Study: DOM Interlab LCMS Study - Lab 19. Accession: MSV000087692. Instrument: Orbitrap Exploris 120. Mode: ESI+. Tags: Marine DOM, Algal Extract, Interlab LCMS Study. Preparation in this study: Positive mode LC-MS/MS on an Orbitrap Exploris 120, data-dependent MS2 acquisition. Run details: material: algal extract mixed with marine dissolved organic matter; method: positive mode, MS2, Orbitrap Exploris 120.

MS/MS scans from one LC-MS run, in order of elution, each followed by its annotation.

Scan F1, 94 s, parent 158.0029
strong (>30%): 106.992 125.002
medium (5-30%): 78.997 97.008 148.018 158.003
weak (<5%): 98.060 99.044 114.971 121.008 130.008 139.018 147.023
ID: No confident match or formula.

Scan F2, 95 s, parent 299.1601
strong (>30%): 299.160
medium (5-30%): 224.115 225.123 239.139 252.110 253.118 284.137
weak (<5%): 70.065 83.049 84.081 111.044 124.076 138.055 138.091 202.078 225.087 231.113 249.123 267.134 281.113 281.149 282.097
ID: Likely formula C14H22N2O5 ([M+H]+, ion C14H23N2O5+). Class: Carboxylic acids and derivatives. Estimated probability 0.95.
Peak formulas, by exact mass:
  299.160 C14H23N2O5+ precursor
  284.137 C13H20N2O5+•
  281.149 C14H21N2O4+ loss of H2O
  267.134 C13H19N2O4+ loss of CH4O
  253.118 C12H17N2O4+ loss of C2H6O
  252.110 C12H16N2O4+•
  249.123 C13H17N2O3+ loss of CH6O2
  239.139 C12H19N2O3+ loss of C2H4O2
  231.113 C13H15N2O2+ loss of CH8O3
  225.123 C11H17N2O3+ loss of C3H6O2
  225.087 C10H13N2O4+ loss of C4H10O
  224.115 C11H16N2O3+•
  138.091 C8H12NO+ loss of C6H11NO4
  138.055 C7H8NO2+ loss of C7H15NO3
  124.076 C7H10NO+ loss of C7H13NO4
  111.044 C6H7O2+ loss of C8H16N2O3
  84.081 C5H10N+
  83.049 C5H7O+
  70.065 C4H8N+

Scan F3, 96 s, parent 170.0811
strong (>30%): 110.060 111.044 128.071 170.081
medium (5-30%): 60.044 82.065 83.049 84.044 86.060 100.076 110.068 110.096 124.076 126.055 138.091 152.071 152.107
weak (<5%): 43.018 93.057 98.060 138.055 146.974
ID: Ion formula C8H12NO3+; adduct and structure open. Estimated probability 1.00.
Peak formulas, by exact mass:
  170.081 C8H12NO3+ precursor
  152.071 C8H10NO2+ loss of H2O
  138.055 C7H8NO2+ loss of CH4O
  128.071 C6H10NO2+ loss of C2H2O
  126.055 C6H8NO2+ loss of C2H4O
  124.076 C7H10NO+ loss of CH2O2
  111.044 C6H7O2+ loss of C2H5NO
  110.060 C6H8NO+ loss of C2H4O2
  100.076 C5H10NO+ loss of C3H2O2
  98.060 C5H8NO+ loss of C3H4O2
  86.060 C4H8NO+ loss of C4H4O2
  84.044 C4H6NO+ loss of C4H6O2
  83.049 C5H7O+ loss of C3H5NO2
  82.065 C5H8N+ loss of C3H4O3
  60.044 C2H6NO+ loss of C6H6O2
  43.018 C2H3O+ loss of C6H9NO2

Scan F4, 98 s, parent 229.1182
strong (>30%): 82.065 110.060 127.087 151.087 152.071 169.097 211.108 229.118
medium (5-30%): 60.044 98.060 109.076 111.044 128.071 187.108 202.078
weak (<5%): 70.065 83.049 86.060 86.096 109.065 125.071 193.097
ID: Ion formula C10H17N2O4+; adduct and structure open. Estimated probability 1.00.
Peak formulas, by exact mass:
  229.118 C10H17N2O4+ precursor
  211.108 C10H15N2O3+ loss of H2O
  193.097 C10H13N2O2+ loss of 2 H2O
  187.108 C8H15N2O3+ loss of C2H2O
  169.097 C8H13N2O2+ loss of C2H4O2
  152.071 C8H10NO2+ loss of C2H7NO2
  151.087 C8H11N2O+ loss of C2H6O3
  128.071 C6H10NO2+ loss of C4H7NO2
  127.087 C6H11N2O+ loss of C4H6O3
  125.071 C6H9N2O+ loss of C4H8O3
  111.044 C6H7O2+ loss of C4H10N2O2
  110.060 C6H8NO+ loss of C4H9NO3
  109.076 C6H9N2+ loss of C4H8O4
  109.065 C7H9O+ loss of C3H8N2O3
  98.060 C5H8NO+ loss of C5H9NO3
  86.096 C5H12N+ loss of C5H5NO4
  86.060 C4H8NO+ loss of C6H9NO3
  83.049 C5H7O+ loss of C5H10N2O3
  82.065 C5H8N+ loss of C5H9NO4
  70.065 C4H8N+ loss of C6H9NO4
  60.044 C2H6NO+ loss of C8H11NO3
Structure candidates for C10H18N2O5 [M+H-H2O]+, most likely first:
  CC(=O)NC1C(O)OC(C)C(O)C1NC(C)=O 5%
  2,4-diacetamido-2,4,6-trideoxy-altrose, CC(=O)NC1C(C)OC(O)C(NC(C)=O)C1O 5%
  something else 90%

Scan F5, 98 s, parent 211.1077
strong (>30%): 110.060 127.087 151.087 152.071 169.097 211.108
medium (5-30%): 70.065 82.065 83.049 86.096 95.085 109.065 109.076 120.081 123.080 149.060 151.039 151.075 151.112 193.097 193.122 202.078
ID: Ion formula C10H15N2O3+; adduct and structure open. Estimated probability 0.99.
Peak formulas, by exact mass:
  211.108 C10H15N2O3+ precursor
  193.097 C10H13N2O2+ loss of H2O
  169.097 C8H13N2O2+ loss of C2H2O
  152.071 C8H10NO2+ loss of C2H5NO
  151.087 C8H11N2O+ loss of C2H4O2
  151.075 C9H11O2+ loss of CH4N2O
  151.039 C8H7O3+ loss of C2H8N2
  149.060 C9H9O2+ loss of CH6N2O
  127.087 C6H11N2O+ loss of C4H4O2
  120.081 C8H10N+ loss of C2H5NO3
  110.060 C6H8NO+ loss of C4H7NO2
  109.076 C6H9N2+ loss of C4H6O3
  109.065 C7H9O+ loss of C3H6N2O2
  95.085 C7H11+ loss of C3H4N2O3
  86.096 C5H12N+ loss of C5H3NO3
  83.049 C5H7O+ loss of C5H8N2O2
  82.065 C5H8N+ loss of C5H7NO3
  70.065 C4H8N+ loss of C6H7NO3

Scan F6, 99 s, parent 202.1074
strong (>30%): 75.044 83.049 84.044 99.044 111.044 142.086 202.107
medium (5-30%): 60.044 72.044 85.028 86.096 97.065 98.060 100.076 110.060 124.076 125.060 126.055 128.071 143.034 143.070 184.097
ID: Ion formula C9H16NO4+; adduct and structure open. Estimated probability 1.00.
Peak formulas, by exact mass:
  202.107 C9H16NO4+ precursor
  184.097 C9H14NO3+ loss of H2O
  143.070 C7H11O3+ loss of C2H5NO
  143.034 C6H7O4+ loss of C3H9N
  142.086 C7H12NO2+ loss of C2H4O2
  128.071 C6H10NO2+ loss of C3H6O2
  126.055 C6H8NO2+ loss of C3H8O2
  125.060 C7H9O2+ loss of C2H7NO2
  124.076 C7H10NO+ loss of C2H6O3
  111.044 C6H7O2+ loss of C3H9NO2
  110.060 C6H8NO+ loss of C3H8O3
  100.076 C5H10NO+ loss of C4H6O3
  99.044 C5H7O2+ loss of C4H9NO2
  98.060 C5H8NO+ loss of C4H8O3
  97.065 C6H9O+ loss of C3H7NO3
  86.096 C5H12N+ loss of C4H4O4
  85.028 C4H5O2+ loss of C5H11NO2
  84.044 C4H6NO+ loss of C5H10O3
  83.049 C5H7O+ loss of C4H9NO3
  75.044 C3H7O2+ loss of C6H9NO2
  72.044 C3H6NO+ loss of C6H10O3
  60.044 C2H6NO+ loss of C7H10O3

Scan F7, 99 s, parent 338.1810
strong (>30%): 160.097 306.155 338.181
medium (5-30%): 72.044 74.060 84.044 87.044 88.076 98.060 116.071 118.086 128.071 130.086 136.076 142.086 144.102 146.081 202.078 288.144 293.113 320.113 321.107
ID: Ion formula C14H28NO8+; adduct and structure open. Estimated probability 1.00.
Peak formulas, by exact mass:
  338.181 C14H28NO8+ precursor
  306.155 C13H24NO7+ loss of CH4O
  288.144 C13H22NO6+ loss of CH6O2
  160.097 C7H14NO3+ loss of C7H14O5
  146.081 C6H12NO3+ loss of C8H16O5
  144.102 C7H14NO2+ loss of C7H14O6
  142.086 C7H12NO2+ loss of C7H16O6
  136.076 C8H10NO+
  130.086 C6H12NO2+
  128.071 C6H10NO2+
  118.086 C5H12NO2+
  116.071 C5H10NO2+
  98.060 C5H8NO+
  88.076 C4H10NO+
  87.044 C4H7O2+
  84.044 C4H6NO+
  74.060 C3H8NO+
  72.044 C3H6NO+

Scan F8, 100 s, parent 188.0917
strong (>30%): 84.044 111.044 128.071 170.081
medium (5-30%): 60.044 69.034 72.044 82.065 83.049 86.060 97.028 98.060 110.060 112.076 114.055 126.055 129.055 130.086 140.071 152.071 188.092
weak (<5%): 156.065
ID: Ion formula C8H14NO4+; adduct and structure open. Class: Organooxygen compounds. May be an in-source fragment. Estimated probability 1.00.
Peak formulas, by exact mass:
  188.092 C8H14NO4+ precursor
  170.081 C8H12NO3+ loss of H2O
  156.065 C7H10NO3+ loss of CH4O
  152.071 C8H10NO2+ loss of 2 H2O
  140.071 C7H10NO2+ loss of CH4O2
  130.086 C6H12NO2+ loss of C2H2O2
  129.055 C6H9O3+ loss of C2H5NO
  128.071 C6H10NO2+ loss of C2H4O2
  126.055 C6H8NO2+ loss of C2H6O2
  114.055 C5H8NO2+ loss of C3H6O2
  112.076 C6H10NO+ loss of C2H4O3
  111.044 C6H7O2+ loss of C2H7NO2
  110.060 C6H8NO+ loss of C2H6O3
  98.060 C5H8NO+ loss of C3H6O3
  97.028 C5H5O2+ loss of C3H9NO2
  86.060 C4H8NO+ loss of C4H6O3
  84.044 C4H6NO+ loss of C4H8O3
  83.049 C5H7O+ loss of C3H7NO3
  82.065 C5H8N+ loss of C3H6O4
  72.044 C3H6NO+ loss of C5H8O3
  69.034 C4H5O+ loss of C4H9NO3
  60.044 C2H6NO+ loss of C6H8O3

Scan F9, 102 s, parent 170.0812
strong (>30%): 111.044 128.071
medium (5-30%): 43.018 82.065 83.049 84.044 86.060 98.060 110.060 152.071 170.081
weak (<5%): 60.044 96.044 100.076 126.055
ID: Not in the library, but it fragments like 2-Acetamidophenol (CC(=O)Nc1ccccc1O) offset by +18.0106 = +H2O. Ion formula C8H12NO3+. Probably water added: a hydrated form, or a less dehydrated ion of the same compound; the site is not known. The formula is firmer than the structure. May be an in-source fragment of F8.
Peak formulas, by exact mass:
  170.081 C8H12NO3+ precursor
  152.071 C8H10NO2+ loss of H2O
  128.071 C6H10NO2+ loss of C2H2O
  111.044 C6H7O2+ loss of C2H5NO
  110.060 C6H8NO+ loss of C2H4O2
  100.076 C5H10NO+ loss of C3H2O2
  98.060 C5H8NO+ loss of C3H4O2
  83.049 C5H7O+ loss of C3H5NO2
  82.065 C5H8N+ loss of C3H4O3

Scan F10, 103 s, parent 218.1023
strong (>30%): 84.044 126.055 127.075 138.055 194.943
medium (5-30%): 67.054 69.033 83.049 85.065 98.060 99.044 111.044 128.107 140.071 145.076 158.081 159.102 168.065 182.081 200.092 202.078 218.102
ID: Ion formula C9H16NO5+; adduct and structure open. Estimated probability 1.00.
Peak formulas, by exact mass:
  218.102 C9H16NO5+ precursor
  200.092 C9H14NO4+ loss of H2O
  182.081 C9H12NO3+ loss of 2 H2O
  168.065 C8H10NO3+ loss of CH6O2
  159.102 C8H15O3+ loss of CHNO2
  158.081 C7H12NO3+ loss of C2H4O2
  140.071 C7H10NO2+ loss of C2H6O3
  138.055 C7H8NO2+ loss of C2H8O3
  128.107 C7H14NO+ loss of C2H2O4
  127.075 C7H11O2+ loss of C2H5NO3
  126.055 C6H8NO2+ loss of C3H8O3
  111.044 C6H7O2+ loss of C3H9NO3
  99.044 C5H7O2+ loss of C4H9NO3
  98.060 C5H8NO+ loss of C4H8O4
  85.065 C5H9O+ loss of C4H7NO4
  84.044 C4H6NO+ loss of C5H10O4
  83.049 C5H7O+ loss of C4H9NO4
  69.033 C4H5O+ loss of C5H11NO4
  67.054 C5H7+ loss of C4H9NO5
Structure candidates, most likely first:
  COCC1OC(O)C(NC(C)=O)C(O)C1O as [M+H-H2O]+ 8%
  COC1C(O)C(CO)OC(O)C1NC(C)=O as [M+H-H2O]+ 4%
  COC1C(CO)OC(O)C(NC(C)=O)C1O as [M+H-H2O]+ 4%
  COC1C2COC(O2)C(NC(C)=O)C1O as [M+H]+ 4%
  something else 80%

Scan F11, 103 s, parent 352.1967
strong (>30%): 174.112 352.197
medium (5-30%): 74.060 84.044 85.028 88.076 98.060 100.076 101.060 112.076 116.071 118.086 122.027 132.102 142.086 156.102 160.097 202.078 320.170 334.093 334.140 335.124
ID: Likely formula C15H29NO8 ([M+H]+, ion C15H30NO8+). Class: Organooxygen compounds. Estimated probability 0.96.
Peak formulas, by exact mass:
  352.197 C15H30NO8+ precursor
  320.170 C14H26NO7+ loss of CH4O
  174.112 C8H16NO3+ loss of C7H14O5
  160.097 C7H14NO3+ loss of C8H16O5
  156.102 C8H14NO2+ loss of C7H16O6
  142.086 C7H12NO2+
  132.102 C6H14NO2+
  118.086 C5H12NO2+
  116.071 C5H10NO2+
  112.076 C6H10NO+
  101.060 C5H9O2+
  100.076 C5H10NO+
  98.060 C5H8NO+
  88.076 C4H10NO+
  85.028 C4H5O2+
  84.044 C4H6NO+
  74.060 C3H8NO+

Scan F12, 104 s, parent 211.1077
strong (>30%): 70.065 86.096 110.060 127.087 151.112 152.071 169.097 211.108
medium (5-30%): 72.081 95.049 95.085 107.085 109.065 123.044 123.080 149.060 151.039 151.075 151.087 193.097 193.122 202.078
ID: Not annotated.

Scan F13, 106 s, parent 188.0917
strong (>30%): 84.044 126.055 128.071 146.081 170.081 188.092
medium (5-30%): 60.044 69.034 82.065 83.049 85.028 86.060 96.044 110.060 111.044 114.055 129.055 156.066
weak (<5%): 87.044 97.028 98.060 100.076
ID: Ion formula C8H14NO4+; adduct and structure open. Class: Organooxygen compounds. May be an in-source fragment. Estimated probability 1.00.
Peak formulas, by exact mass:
  188.092 C8H14NO4+ precursor
  170.081 C8H12NO3+ loss of H2O
  156.066 C7H10NO3+ loss of CH4O
  146.081 C6H12NO3+ loss of C2H2O
  129.055 C6H9O3+ loss of C2H5NO
  128.071 C6H10NO2+ loss of C2H4O2
  126.055 C6H8NO2+ loss of C2H6O2
  114.055 C5H8NO2+ loss of C3H6O2
  111.044 C6H7O2+ loss of C2H7NO2
  110.060 C6H8NO+ loss of C2H6O3
  100.076 C5H10NO+ loss of C3H4O3
  97.028 C5H5O2+ loss of C3H9NO2
  96.044 C5H6NO+ loss of C3H8O3
  87.044 C4H7O2+ loss of C4H7NO2
  86.060 C4H8NO+ loss of C4H6O3
  85.028 C4H5O2+ loss of C4H9NO2
  84.044 C4H6NO+ loss of C4H8O3
  83.049 C5H7O+ loss of C3H7NO3
  82.065 C5H8N+ loss of C3H6O4
  69.034 C4H5O+ loss of C4H9NO3
  60.044 C2H6NO+ loss of C6H8O3

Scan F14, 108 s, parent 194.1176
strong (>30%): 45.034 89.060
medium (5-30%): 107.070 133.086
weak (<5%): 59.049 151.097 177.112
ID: Ion formula C11H16NO2+; adduct and structure open. Estimated probability 0.92.
Peak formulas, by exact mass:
  59.049 C3H7O+ loss of C8H9NO
  45.034 C2H5O+ loss of C9H11NO

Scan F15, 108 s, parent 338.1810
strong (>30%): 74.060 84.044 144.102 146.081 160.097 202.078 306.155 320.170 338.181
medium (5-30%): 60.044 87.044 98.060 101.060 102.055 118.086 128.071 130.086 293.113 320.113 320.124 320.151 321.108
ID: Likely formula C14H27NO8 ([M+H]+, ion C14H28NO8+). Class: Organooxygen compounds. Estimated probability 0.94.
Peak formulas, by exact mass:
  338.181 C14H28NO8+ precursor
  320.170 C14H26NO7+ loss of H2O
  306.155 C13H24NO7+ loss of CH4O
  160.097 C7H14NO3+ loss of C7H14O5
  146.081 C6H12NO3+ loss of C8H16O5
  144.102 C7H14NO2+ loss of C7H14O6
  130.086 C6H12NO2+
  128.071 C6H10NO2+
  118.086 C5H12NO2+
  102.055 C4H8NO2+
  101.060 C5H9O2+
  98.060 C5H8NO+
  87.044 C4H7O2+
  84.044 C4H6NO+
  74.060 C3H8NO+
  60.044 C2H6NO+

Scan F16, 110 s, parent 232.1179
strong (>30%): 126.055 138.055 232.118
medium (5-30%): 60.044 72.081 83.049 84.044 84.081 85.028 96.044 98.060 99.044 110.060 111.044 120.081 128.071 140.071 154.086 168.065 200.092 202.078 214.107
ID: Ion formula C10H18NO5+; adduct and structure open. Estimated probability 1.00.
Peak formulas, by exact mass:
  232.118 C10H18NO5+ precursor
  214.107 C10H16NO4+ loss of H2O
  200.092 C9H14NO4+ loss of CH4O
  168.065 C8H10NO3+ loss of C2H8O2
  154.086 C8H12NO2+ loss of C2H6O3
  140.071 C7H10NO2+ loss of C3H8O3
  138.055 C7H8NO2+ loss of C3H10O3
  128.071 C6H10NO2+ loss of C4H8O3
  126.055 C6H8NO2+ loss of C4H10O3
  120.081 C8H10N+ loss of C2H8O5
  111.044 C6H7O2+ loss of C4H11NO3
  110.060 C6H8NO+ loss of C4H10O4
  99.044 C5H7O2+ loss of C5H11NO3
  98.060 C5H8NO+ loss of C5H10O4
  96.044 C5H6NO+ loss of C5H12O4
  85.028 C4H5O2+ loss of C6H13NO3
  84.081 C5H10N+ loss of C5H8O5
  84.044 C4H6NO+ loss of C6H12O4
  83.049 C5H7O+ loss of C5H11NO4
  72.081 C4H10N+ loss of C6H8O5
  60.044 C2H6NO+ loss of C8H12O4

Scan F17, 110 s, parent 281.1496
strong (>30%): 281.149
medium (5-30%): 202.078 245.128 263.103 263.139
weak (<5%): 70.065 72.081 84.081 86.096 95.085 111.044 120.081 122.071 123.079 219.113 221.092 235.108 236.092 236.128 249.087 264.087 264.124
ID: Ion formula C14H21N2O4+; adduct and structure open. Estimated probability 0.95.
Peak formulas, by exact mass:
  281.149 C14H21N2O4+ precursor
  264.124 C14H18NO4+ loss of NH3
  263.139 C14H19N2O3+ loss of H2O
  245.128 C14H17N2O2+ loss of 2 H2O
  236.128 C13H18NO3+ loss of CH3NO
  236.092 C12H14NO4+ loss of C2H7N
  235.108 C12H15N2O3+ loss of C2H6O
  221.092 C11H13N2O3+ loss of C3H8O
  219.113 C12H15N2O2+ loss of C2H6O2
  120.081 C8H10N+ loss of C6H11NO4
  111.044 C6H7O2+ loss of C8H14N2O2
  95.085 C7H11+ loss of C7H10N2O4
  86.096 C5H12N+ loss of C9H9NO4
  84.081 C5H10N+ loss of C9H11NO4
  72.081 C4H10N+
  70.065 C4H8N+

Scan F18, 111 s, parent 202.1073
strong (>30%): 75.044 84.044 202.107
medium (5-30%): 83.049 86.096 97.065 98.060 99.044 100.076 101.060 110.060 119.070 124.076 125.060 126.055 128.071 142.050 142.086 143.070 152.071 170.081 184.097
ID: Ion formula C9H16NO4+; adduct and structure open. Estimated probability 1.00.
Peak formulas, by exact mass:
  202.107 C9H16NO4+ precursor
  184.097 C9H14NO3+ loss of H2O
  170.081 C8H12NO3+ loss of CH4O
  152.071 C8H10NO2+ loss of CH6O2
  143.070 C7H11O3+ loss of C2H5NO
  142.086 C7H12NO2+ loss of C2H4O2
  142.050 C6H8NO3+ loss of C3H8O
  128.071 C6H10NO2+ loss of C3H6O2
  126.055 C6H8NO2+ loss of C3H8O2
  125.060 C7H9O2+ loss of C2H7NO2
  124.076 C7H10NO+ loss of C2H6O3
  119.070 C5H11O3+ loss of C4H5NO
  110.060 C6H8NO+ loss of C3H8O3
  101.060 C5H9O2+ loss of C4H7NO2
  100.076 C5H10NO+ loss of C4H6O3
  99.044 C5H7O2+ loss of C4H9NO2
  98.060 C5H8NO+ loss of C4H8O3
  97.065 C6H9O+ loss of C3H7NO3
  86.096 C5H12N+ loss of C4H4O4
  84.044 C4H6NO+ loss of C5H10O3
  83.049 C5H7O+ loss of C4H9NO3
  75.044 C3H7O2+ loss of C6H9NO2

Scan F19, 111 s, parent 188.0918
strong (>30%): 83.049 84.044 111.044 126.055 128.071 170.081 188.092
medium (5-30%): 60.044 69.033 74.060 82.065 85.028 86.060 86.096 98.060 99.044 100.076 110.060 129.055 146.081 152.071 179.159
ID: Ion formula C8H14NO4+; adduct and structure open. Class: Organooxygen compounds. May be an in-source fragment. Estimated probability 1.00.
Peak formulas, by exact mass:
  188.092 C8H14NO4+ precursor
  170.081 C8H12NO3+ loss of H2O
  152.071 C8H10NO2+ loss of 2 H2O
  146.081 C6H12NO3+ loss of C2H2O
  129.055 C6H9O3+ loss of C2H5NO
  128.071 C6H10NO2+ loss of C2H4O2
  126.055 C6H8NO2+ loss of C2H6O2
  111.044 C6H7O2+ loss of C2H7NO2
  110.060 C6H8NO+ loss of C2H6O3
  100.076 C5H10NO+ loss of C3H4O3
  99.044 C5H7O2+ loss of C3H7NO2
  98.060 C5H8NO+ loss of C3H6O3
  86.096 C5H12N+ loss of C3H2O4
  86.060 C4H8NO+ loss of C4H6O3
  85.028 C4H5O2+ loss of C4H9NO2
  84.044 C4H6NO+ loss of C4H8O3
  83.049 C5H7O+ loss of C3H7NO3
  82.065 C5H8N+ loss of C3H6O4
  74.060 C3H8NO+ loss of C5H6O3
  69.033 C4H5O+ loss of C4H9NO3
  60.044 C2H6NO+ loss of C6H8O3

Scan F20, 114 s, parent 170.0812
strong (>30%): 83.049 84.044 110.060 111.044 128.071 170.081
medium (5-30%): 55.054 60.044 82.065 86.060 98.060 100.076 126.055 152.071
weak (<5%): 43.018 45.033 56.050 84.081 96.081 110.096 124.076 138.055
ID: Ion formula C8H12NO3+; adduct and structure open. May be an in-source fragment. Estimated probability 1.00.
Peak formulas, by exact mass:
  170.081 C8H12NO3+ precursor
  152.071 C8H10NO2+ loss of H2O
  128.071 C6H10NO2+ loss of C2H2O
  126.055 C6H8NO2+ loss of C2H4O
  124.076 C7H10NO+ loss of CH2O2
  111.044 C6H7O2+ loss of C2H5NO
  110.060 C6H8NO+ loss of C2H4O2
  100.076 C5H10NO+ loss of C3H2O2
  98.060 C5H8NO+ loss of C3H4O2
  96.081 C6H10N+ loss of C2H2O3
  86.060 C4H8NO+ loss of C4H4O2
  84.044 C4H6NO+ loss of C4H6O2
  83.049 C5H7O+ loss of C3H5NO2
  82.065 C5H8N+ loss of C3H4O3
  60.044 C2H6NO+ loss of C6H6O2
  55.054 C4H7+ loss of C4H5NO3

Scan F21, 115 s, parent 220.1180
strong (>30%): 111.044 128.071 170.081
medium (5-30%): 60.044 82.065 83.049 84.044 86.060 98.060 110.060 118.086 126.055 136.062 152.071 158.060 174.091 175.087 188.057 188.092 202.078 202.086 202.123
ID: Likely formula C9H17NO5 ([M+H]+, ion C9H18NO5+). Class: Organooxygen compounds. Estimated probability 0.95.
Peak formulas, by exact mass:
  188.092 C8H14NO4+ loss of CH4O
  170.081 C8H12NO3+ loss of CH6O2
  152.071 C8H10NO2+ loss of CH8O3
  128.071 C6H10NO2+ loss of C3H8O3
  126.055 C6H8NO2+ loss of C3H10O3
  118.086 C5H12NO2+ loss of C4H6O3
  111.044 C6H7O2+ loss of C3H11NO3
  110.060 C6H8NO+ loss of C3H10O4
  98.060 C5H8NO+ loss of C4H10O4
  86.060 C4H8NO+ loss of C5H10O4
  84.044 C4H6NO+ loss of C5H12O4
  83.049 C5H7O+ loss of C4H11NO4
  82.065 C5H8N+ loss of C4H10O5
  60.044 C2H6NO+ loss of C7H12O4

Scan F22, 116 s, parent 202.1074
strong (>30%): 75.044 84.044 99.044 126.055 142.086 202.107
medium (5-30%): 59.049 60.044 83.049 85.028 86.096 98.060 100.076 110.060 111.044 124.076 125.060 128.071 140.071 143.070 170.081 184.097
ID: Ion formula C9H16NO4+; adduct and structure open. Estimated probability 1.00.
Peak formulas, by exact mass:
  202.107 C9H16NO4+ precursor
  184.097 C9H14NO3+ loss of H2O
  170.081 C8H12NO3+ loss of CH4O
  143.070 C7H11O3+ loss of C2H5NO
  142.086 C7H12NO2+ loss of C2H4O2
  140.071 C7H10NO2+ loss of C2H6O2
  128.071 C6H10NO2+ loss of C3H6O2
  126.055 C6H8NO2+ loss of C3H8O2
  125.060 C7H9O2+ loss of C2H7NO2
  124.076 C7H10NO+ loss of C2H6O3
  111.044 C6H7O2+ loss of C3H9NO2
  110.060 C6H8NO+ loss of C3H8O3
  100.076 C5H10NO+ loss of C4H6O3
  99.044 C5H7O2+ loss of C4H9NO2
  98.060 C5H8NO+ loss of C4H8O3
  86.096 C5H12N+ loss of C4H4O4
  85.028 C4H5O2+ loss of C5H11NO2
  84.044 C4H6NO+ loss of C5H10O3
  83.049 C5H7O+ loss of C4H9NO3
  75.044 C3H7O2+ loss of C6H9NO2
  60.044 C2H6NO+ loss of C7H10O3
  59.049 C3H7O+ loss of C6H9NO3

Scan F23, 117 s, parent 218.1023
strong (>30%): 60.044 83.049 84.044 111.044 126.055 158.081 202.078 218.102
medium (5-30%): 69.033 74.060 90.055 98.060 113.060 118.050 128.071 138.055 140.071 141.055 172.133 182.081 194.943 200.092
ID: Ion formula C9H16NO5+; adduct and structure open. Estimated probability 1.00.
Peak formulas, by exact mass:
  218.102 C9H16NO5+ precursor
  200.092 C9H14NO4+ loss of H2O
  182.081 C9H12NO3+ loss of 2 H2O
  158.081 C7H12NO3+ loss of C2H4O2
  141.055 C7H9O3+ loss of C2H7NO2
  140.071 C7H10NO2+ loss of C2H6O3
  138.055 C7H8NO2+ loss of C2H8O3
  128.071 C6H10NO2+ loss of C3H6O3
  126.055 C6H8NO2+ loss of C3H8O3
  118.050 C4H8NO3+ loss of C5H8O2
  113.060 C6H9O2+ loss of C3H7NO3
  111.044 C6H7O2+ loss of C3H9NO3
  98.060 C5H8NO+ loss of C4H8O4
  90.055 C3H8NO2+ loss of C6H8O3
  84.044 C4H6NO+ loss of C5H10O4
  83.049 C5H7O+ loss of C4H9NO4
  74.060 C3H8NO+ loss of C6H8O4
  69.033 C4H5O+ loss of C5H11NO4
  60.044 C2H6NO+ loss of C7H10O4

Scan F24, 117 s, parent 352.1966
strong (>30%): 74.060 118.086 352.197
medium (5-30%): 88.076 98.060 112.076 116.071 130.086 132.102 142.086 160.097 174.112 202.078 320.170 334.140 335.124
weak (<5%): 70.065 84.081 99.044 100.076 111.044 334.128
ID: Likely formula C15H29NO8 ([M+H]+, ion C15H30NO8+). Estimated probability 0.96.
Peak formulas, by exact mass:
  352.197 C15H30NO8+ precursor
  320.170 C14H26NO7+ loss of CH4O
  174.112 C8H16NO3+ loss of C7H14O5
  160.097 C7H14NO3+ loss of C8H16O5
  142.086 C7H12NO2+
  132.102 C6H14NO2+
  130.086 C6H12NO2+
  118.086 C5H12NO2+
  116.071 C5H10NO2+
  112.076 C6H10NO+
  111.044 C6H7O2+
  100.076 C5H10NO+
  99.044 C5H7O2+
  98.060 C5H8NO+
  88.076 C4H10NO+
  84.081 C5H10N+
  74.060 C3H8NO+
  70.065 C4H8N+

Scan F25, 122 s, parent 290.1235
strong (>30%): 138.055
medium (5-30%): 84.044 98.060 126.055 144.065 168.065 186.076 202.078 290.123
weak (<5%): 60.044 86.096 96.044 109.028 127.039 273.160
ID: Ion formula C12H20NO7+; adduct and structure open. Class: Organooxygen compounds. Estimated probability 1.00.
Peak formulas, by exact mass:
  290.123 C12H20NO7+ precursor
  186.076 C8H12NO4+ loss of C4H8O3
  168.065 C8H10NO3+ loss of C4H10O4
  144.065 C6H10NO3+ loss of C6H10O4
  138.055 C7H8NO2+ loss of C5H12O5
  126.055 C6H8NO2+ loss of C6H12O5
  98.060 C5H8NO+ loss of C7H12O6
  96.044 C5H6NO+ loss of C7H14O6
  84.044 C4H6NO+
Structure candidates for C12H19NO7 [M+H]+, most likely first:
  C=C(C)C(=O)OC1OC(CO)C(O)C(O)C1NC(C)=O 13%
  CC(=O)N(C(=O)C1CC1)C1C(O)OC(CO)C(O)C1O (in silico) 4%
  C=C(C)C(=O)OCC1OC(O)C(NC(C)=O)C(O)C1O 3%
  something else 80%
